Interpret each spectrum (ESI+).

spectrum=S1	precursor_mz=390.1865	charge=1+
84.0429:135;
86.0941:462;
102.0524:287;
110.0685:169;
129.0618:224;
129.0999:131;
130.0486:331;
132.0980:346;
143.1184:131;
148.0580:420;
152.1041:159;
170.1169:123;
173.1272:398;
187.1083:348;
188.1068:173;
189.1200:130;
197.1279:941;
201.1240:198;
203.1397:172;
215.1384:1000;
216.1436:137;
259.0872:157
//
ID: C16H28N3O8+; most likely C16H27N3O8 as [M+H]+. No structure assigned. Estimated probability 0.91. Retention time: 37 s.

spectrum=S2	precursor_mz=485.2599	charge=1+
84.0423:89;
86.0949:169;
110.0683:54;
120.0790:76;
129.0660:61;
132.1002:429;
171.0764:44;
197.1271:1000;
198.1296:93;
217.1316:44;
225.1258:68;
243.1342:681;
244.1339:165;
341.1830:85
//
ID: The ion is C22H37N4O8+. Estimated probability 0.98. Retention time: 162 s.

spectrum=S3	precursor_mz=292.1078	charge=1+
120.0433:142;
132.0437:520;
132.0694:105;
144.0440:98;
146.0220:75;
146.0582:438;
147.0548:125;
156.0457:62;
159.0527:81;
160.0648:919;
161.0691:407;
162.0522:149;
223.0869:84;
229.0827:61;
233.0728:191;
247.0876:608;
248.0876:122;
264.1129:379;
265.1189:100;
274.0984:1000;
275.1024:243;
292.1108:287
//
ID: C17H14N3O2+; most likely C17H13N3O2 as [M+H]+. No structure assigned. Estimated probability 0.96. Retention time: 292 s.

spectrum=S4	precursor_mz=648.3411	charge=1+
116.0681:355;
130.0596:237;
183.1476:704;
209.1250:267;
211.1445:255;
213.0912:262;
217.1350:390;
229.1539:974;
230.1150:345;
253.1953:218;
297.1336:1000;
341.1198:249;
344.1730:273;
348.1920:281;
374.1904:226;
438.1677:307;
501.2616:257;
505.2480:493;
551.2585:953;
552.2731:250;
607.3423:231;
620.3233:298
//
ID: C38H43FN7O2+ fits the precursor and fragments; [M+H]+ of C38H42FN7O2. Structure not assigned. Retention time: 360 s.

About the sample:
Species: Staphylococcus aureus
Instrument: impact
Strain: D592
Time: 1.50 h
Method: positive polarity, MS2
Medium: CA-MHB
Data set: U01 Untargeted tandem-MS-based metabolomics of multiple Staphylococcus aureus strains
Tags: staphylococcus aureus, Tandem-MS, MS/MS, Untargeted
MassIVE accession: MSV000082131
